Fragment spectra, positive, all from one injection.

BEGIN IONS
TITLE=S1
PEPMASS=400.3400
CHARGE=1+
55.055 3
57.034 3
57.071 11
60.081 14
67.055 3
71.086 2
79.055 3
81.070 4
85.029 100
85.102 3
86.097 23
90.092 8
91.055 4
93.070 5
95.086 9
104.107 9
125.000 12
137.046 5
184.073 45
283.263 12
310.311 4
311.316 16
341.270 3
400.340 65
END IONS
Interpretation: Level 3: CAR 16:0 | C23H45NO4 | [M+H]+. Observed at 6.7 min.
Peak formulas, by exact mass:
- 400.340 precursor
- 283.263 C18H35O2+ loss of C5H11NO2
- 104.107 C5H14NO+
- 95.086 C7H11+
- 93.070 C7H9+
- 91.055 C7H7+
- 90.092 C4H12NO+
- 86.097 C5H12N+
- 85.029 C4H5O2+
- 60.081 C3H10N+
- 57.071 C4H9+

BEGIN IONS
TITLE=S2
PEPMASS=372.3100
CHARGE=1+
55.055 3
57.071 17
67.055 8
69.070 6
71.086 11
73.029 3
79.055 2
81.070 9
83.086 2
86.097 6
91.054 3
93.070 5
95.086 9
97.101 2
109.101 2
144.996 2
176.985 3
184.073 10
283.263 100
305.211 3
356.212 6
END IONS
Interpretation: Composition C21H42NO4+; not identified further. (p = 0.98). Observed at 6.7 min.
Peak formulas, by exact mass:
- 283.263 C18H35O2+ loss of C3H7NO2
- 95.086 C7H11+
- 93.070 C7H9+
- 86.097 C5H12N+
- 81.070 C6H9+
- 71.086 C5H11+
- 69.070 C5H9+
- 67.055 C5H7+
- 57.071 C4H9+

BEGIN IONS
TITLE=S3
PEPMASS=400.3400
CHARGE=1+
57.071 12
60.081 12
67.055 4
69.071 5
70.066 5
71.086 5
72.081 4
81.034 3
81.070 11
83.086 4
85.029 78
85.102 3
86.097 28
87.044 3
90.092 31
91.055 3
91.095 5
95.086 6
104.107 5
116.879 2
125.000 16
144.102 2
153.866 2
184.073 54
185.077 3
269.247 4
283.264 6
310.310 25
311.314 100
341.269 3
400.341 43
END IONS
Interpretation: [M+H]+ of CAR 16:0, C23H45NO4 (rule-based lipid annotation). Observed at 6.7 min.
Peak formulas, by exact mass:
- 400.341 precursor
- 310.310 C20H40NO+ loss of C3H6O3
- 283.264 C18H35O2+ loss of C5H11NO2
- 269.247 C17H33O2+ loss of C6H13NO2
- 104.107 C5H14NO+
- 95.086 C7H11+
- 90.092 C4H12NO+
- 86.097 C5H12N+
- 85.029 C4H5O2+
- 83.086 C6H11+
- 81.070 C6H9+
- 71.086 C5H11+
- 70.066 C4H8N+
- 69.071 C5H9+
- 60.081 C3H10N+
- 57.071 C4H9+

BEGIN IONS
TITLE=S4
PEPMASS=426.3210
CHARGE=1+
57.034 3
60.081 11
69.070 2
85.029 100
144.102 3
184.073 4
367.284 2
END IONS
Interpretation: Lipid: CAR 17:2;O (C24H43NO5, [M+H]+). Observed at 6.8 min.
Peak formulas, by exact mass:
- 85.029 C4H5O2+
- 60.081 C3H10N+

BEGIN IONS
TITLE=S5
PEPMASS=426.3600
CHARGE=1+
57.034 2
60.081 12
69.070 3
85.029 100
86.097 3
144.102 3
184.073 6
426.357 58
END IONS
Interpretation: Composition C25H48NO4+; not identified further. Likely class: Fatty Acyls. (p = 1.00). Observed at 6.8 min.
Peak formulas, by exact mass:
- 426.357 precursor
- 85.029 C4H5O2+
- 60.081 C3H10N+

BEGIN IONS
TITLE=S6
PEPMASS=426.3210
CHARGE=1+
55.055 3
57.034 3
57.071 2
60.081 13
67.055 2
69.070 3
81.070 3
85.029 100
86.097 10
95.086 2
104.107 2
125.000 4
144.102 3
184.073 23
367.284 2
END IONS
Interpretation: Fragments are those of a acylcarnitine. Mass fits CAR 17:2;O, C24H43NO5, as [M+H]+. Observed at 6.8 min.
Peak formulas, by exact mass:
- 86.097 C5H12N+
- 85.029 C4H5O2+
- 60.081 C3H10N+

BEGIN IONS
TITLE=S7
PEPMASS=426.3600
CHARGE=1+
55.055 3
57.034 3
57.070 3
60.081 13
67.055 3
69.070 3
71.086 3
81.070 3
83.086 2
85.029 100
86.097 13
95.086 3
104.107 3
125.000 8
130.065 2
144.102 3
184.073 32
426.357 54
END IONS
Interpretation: Lipid: CAR 18:1 (C25H47NO4, [M+H]+). Observed at 6.8 min.
Peak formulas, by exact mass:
- 426.357 precursor
- 86.097 C5H12N+
- 85.029 C4H5O2+
- 60.081 C3H10N+

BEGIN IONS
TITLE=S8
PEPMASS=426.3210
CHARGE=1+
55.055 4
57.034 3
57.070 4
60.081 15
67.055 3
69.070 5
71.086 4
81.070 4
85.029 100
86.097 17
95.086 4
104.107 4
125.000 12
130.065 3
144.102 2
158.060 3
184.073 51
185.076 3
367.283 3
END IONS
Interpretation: Level 3: CAR 17:2;O | C24H43NO5 | [M+H]+. Observed at 6.8 min.
Peak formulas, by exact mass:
- 86.097 C5H12N+
- 85.029 C4H5O2+
- 81.070 C6H9+
- 71.086 C5H11+
- 69.070 C5H9+
- 60.081 C3H10N+

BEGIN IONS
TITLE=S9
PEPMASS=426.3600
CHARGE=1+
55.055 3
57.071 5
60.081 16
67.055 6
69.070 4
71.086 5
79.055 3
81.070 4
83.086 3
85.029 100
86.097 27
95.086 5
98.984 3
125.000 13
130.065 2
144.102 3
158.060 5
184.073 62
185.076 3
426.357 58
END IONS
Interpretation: CAR 18:1, C25H47NO4, [M+H]+; acylcarnitine by its class-specific fragments. Observed at 6.8 min.
Peak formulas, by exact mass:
- 426.357 precursor
- 95.086 C7H11+
- 86.097 C5H12N+
- 85.029 C4H5O2+
- 81.070 C6H9+
- 71.086 C5H11+
- 69.070 C5H9+
- 67.055 C5H7+
- 60.081 C3H10N+
- 57.071 C4H9+

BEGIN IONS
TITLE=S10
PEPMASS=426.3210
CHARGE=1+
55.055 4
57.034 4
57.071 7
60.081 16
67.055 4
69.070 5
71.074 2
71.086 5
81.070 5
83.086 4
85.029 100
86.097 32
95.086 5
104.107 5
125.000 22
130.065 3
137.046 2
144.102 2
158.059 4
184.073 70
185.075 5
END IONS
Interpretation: CAR 17:2;O, C24H43NO5, [M+H]+; acylcarnitine by its class-specific fragments. Observed at 6.8 min.
Peak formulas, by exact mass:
- 104.107 C5H14NO+
- 95.086 C7H11+
- 86.097 C5H12N+
- 85.029 C4H5O2+
- 81.070 C6H9+
- 71.086 C5H11+
- 69.070 C5H9+
- 67.055 C5H7+
- 60.081 C3H10N+
- 57.071 C4H9+
- 57.034 C3H5O+
- 55.055 C4H7+

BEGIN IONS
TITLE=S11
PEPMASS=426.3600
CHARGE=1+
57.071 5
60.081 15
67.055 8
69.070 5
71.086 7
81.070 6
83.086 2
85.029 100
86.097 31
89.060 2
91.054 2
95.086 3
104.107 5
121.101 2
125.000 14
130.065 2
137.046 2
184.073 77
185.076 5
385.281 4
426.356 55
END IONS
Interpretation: Fragments are those of a acylcarnitine. Mass fits CAR 18:1, C25H47NO4, as [M+H]+. Observed at 6.8 min.
Peak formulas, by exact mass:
- 426.356 precursor
- 104.107 C5H14NO+
- 86.097 C5H12N+
- 85.029 C4H5O2+
- 81.070 C6H9+
- 71.086 C5H11+
- 69.070 C5H9+
- 67.055 C5H7+
- 60.081 C3H10N+
- 57.071 C4H9+

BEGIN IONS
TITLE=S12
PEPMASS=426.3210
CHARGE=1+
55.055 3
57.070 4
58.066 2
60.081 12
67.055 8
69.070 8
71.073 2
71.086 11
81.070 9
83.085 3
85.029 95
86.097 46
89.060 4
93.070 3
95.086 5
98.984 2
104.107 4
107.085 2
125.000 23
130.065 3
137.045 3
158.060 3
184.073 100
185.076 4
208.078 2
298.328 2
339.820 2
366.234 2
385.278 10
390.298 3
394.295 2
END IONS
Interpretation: CAR 17:2;O, C24H43NO5, [M+H]+; acylcarnitine by its class-specific fragments. Observed at 6.8 min.
Peak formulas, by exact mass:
- 95.086 C7H11+
- 86.097 C5H12N+
- 85.029 C4H5O2+
- 81.070 C6H9+
- 71.086 C5H11+
- 69.070 C5H9+
- 67.055 C5H7+
- 60.081 C3H10N+

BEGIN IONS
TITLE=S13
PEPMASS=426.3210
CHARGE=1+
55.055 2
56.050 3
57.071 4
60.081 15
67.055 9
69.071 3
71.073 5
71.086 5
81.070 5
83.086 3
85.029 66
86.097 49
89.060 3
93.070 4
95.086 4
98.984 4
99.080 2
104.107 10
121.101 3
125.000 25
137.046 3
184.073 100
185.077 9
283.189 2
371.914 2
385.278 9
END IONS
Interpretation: Lipid: CAR 17:2;O (C24H43NO5, [M+H]+). Observed at 6.9 min.
Peak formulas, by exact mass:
- 104.107 C5H14NO+
- 93.070 C7H9+
- 86.097 C5H12N+
- 85.029 C4H5O2+
- 81.070 C6H9+
- 71.086 C5H11+
- 67.055 C5H7+
- 60.081 C3H10N+

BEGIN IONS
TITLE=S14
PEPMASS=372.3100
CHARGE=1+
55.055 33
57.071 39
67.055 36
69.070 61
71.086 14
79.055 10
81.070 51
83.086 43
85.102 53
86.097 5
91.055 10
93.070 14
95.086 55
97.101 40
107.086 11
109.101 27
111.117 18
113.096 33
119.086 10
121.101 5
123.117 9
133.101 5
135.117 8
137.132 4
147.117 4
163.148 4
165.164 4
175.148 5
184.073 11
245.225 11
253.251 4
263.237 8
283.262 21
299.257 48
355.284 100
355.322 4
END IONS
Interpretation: C21H42NO4+; most likely C21H38O4 as [M+NH4]+. No structure assigned. (p = 0.87). Observed at 7.1 min.
Peak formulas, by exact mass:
- 355.284 C21H39O4+ loss of NH3
- 299.257 C18H35O3+ loss of C3H7NO
- 283.262 C18H35O2+ loss of C3H7NO2
- 263.237 C18H31O+ loss of C3H11NO3
- 253.251 C17H33O+ loss of C4H9NO3
- 245.225 C18H29+ loss of C3H13NO4
- 175.148 C13H19+ loss of C8H23NO4
- 165.164 C12H21+
- 135.117 C10H15+
- 133.101 C10H13+
- 123.117 C9H15+
- 121.101 C9H13+
- 119.086 C9H11+
- 113.096 C7H13O+
- 111.117 C8H15+
- 109.101 C8H13+
- 107.086 C8H11+
- 97.101 C7H13+
- 95.086 C7H11+
- 93.070 C7H9+
- 91.055 C7H7+
- 85.102 C6H13+
- 83.086 C6H11+
- 81.070 C6H9+
- 79.055 C6H7+
- 71.086 C5H11+
- 69.070 C5H9+
- 67.055 C5H7+
- 57.071 C4H9+
- 55.055 C4H7+

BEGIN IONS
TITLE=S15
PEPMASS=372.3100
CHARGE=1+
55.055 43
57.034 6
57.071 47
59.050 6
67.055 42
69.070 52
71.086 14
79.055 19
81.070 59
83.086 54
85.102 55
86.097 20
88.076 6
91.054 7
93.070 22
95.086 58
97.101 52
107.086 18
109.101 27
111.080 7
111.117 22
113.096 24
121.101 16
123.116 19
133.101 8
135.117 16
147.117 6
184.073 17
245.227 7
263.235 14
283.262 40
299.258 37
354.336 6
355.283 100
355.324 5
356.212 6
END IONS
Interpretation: Composition C21H42NO4+; not identified further. (p = 1.00). Observed at 7.1 min.
Peak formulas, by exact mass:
- 355.283 C21H39O4+ loss of NH3
- 299.258 C18H35O3+ loss of C3H7NO
- 283.262 C18H35O2+ loss of C3H7NO2
- 245.227 C18H29+ loss of C3H13NO4
- 147.117 C11H15+
- 135.117 C10H15+
- 133.101 C10H13+
- 123.116 C9H15+
- 121.101 C9H13+
- 113.096 C7H13O+
- 111.117 C8H15+
- 111.080 C7H11O+
- 109.101 C8H13+
- 107.086 C8H11+
- 97.101 C7H13+
- 95.086 C7H11+
- 93.070 C7H9+
- 91.054 C7H7+
- 85.102 C6H13+
- 83.086 C6H11+
- 81.070 C6H9+
- 79.055 C6H7+
- 71.086 C5H11+
- 69.070 C5H9+
- 67.055 C5H7+
- 59.050 C3H7O+
- 57.071 C4H9+
- 57.034 C3H5O+
- 55.055 C4H7+

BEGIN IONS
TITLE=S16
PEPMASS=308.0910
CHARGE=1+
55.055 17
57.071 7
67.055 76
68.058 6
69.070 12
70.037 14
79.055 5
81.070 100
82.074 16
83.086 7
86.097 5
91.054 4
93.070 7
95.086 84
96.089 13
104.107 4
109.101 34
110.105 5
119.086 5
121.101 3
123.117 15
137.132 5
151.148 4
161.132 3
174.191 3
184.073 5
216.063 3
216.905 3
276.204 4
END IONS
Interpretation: Precursor ion composition C18H14NO4+; no structure assigned. Observed at 7.4 min.
Peak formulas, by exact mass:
- 79.055 C6H7+
- 67.055 C5H7+
- 55.055 C4H7+

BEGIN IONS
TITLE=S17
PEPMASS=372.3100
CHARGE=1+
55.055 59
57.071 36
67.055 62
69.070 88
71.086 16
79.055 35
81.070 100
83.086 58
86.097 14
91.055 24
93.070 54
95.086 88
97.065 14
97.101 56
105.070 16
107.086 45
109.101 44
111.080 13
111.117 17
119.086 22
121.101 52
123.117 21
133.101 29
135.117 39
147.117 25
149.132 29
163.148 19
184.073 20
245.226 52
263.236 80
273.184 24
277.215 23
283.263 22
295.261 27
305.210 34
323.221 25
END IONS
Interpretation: Composition C21H42NO4+; not identified further. (p = 1.00). Observed at 7.5 min.
Peak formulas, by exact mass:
- 283.263 C18H35O2+ loss of C3H7NO2
- 277.215 C18H29O2+ loss of C3H13NO2
- 263.236 C18H31O+ loss of C3H11NO3
- 245.226 C18H29+ loss of C3H13NO4
- 163.148 C12H19+
- 149.132 C11H17+
- 147.117 C11H15+
- 135.117 C10H15+
- 133.101 C10H13+
- 123.117 C9H15+
- 121.101 C9H13+
- 119.086 C9H11+
- 111.117 C8H15+
- 111.080 C7H11O+
- 109.101 C8H13+
- 107.086 C8H11+
- 105.070 C8H9+
- 97.101 C7H13+
- 97.065 C6H9O+
- 95.086 C7H11+
- 93.070 C7H9+
- 91.055 C7H7+
- 83.086 C6H11+
- 81.070 C6H9+
- 79.055 C6H7+
- 71.086 C5H11+
- 69.070 C5H9+
- 67.055 C5H7+
- 57.071 C4H9+
- 55.055 C4H7+

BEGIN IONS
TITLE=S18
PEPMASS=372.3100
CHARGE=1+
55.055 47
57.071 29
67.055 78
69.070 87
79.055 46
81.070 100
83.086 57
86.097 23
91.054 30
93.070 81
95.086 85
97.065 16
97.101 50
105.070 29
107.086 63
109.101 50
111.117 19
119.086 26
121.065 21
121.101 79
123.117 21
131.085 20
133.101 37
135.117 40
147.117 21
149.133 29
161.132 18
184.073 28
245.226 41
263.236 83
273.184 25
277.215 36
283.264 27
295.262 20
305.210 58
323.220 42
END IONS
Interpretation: Composition C21H42NO4+; not identified further. (p = 1.00). Observed at 7.5 min.
Peak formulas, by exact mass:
- 295.262 C19H35O2+ loss of C2H7NO2
- 283.264 C18H35O2+ loss of C3H7NO2
- 277.215 C18H29O2+ loss of C3H13NO2
- 263.236 C18H31O+ loss of C3H11NO3
- 245.226 C18H29+ loss of C3H13NO4
- 161.132 C12H17+
- 149.133 C11H17+
- 147.117 C11H15+
- 135.117 C10H15+
- 133.101 C10H13+
- 131.085 C10H11+
- 123.117 C9H15+
- 121.101 C9H13+
- 121.065 C8H9O+
- 119.086 C9H11+
- 111.117 C8H15+
- 109.101 C8H13+
- 107.086 C8H11+
- 105.070 C8H9+
- 97.101 C7H13+
- 97.065 C6H9O+
- 95.086 C7H11+
- 93.070 C7H9+
- 91.054 C7H7+
- 83.086 C6H11+
- 81.070 C6H9+
- 79.055 C6H7+
- 69.070 C5H9+
- 67.055 C5H7+
- 57.071 C4H9+
- 55.055 C4H7+

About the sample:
Organism: Papio
Acquired on: Q Exactive
Preparation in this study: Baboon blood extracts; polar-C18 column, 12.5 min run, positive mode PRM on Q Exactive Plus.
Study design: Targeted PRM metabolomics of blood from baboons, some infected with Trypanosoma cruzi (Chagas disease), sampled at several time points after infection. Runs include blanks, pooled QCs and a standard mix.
Material: blood
Method: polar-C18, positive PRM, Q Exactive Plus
Project: Massive UTEP BB Pos PRM 04192019
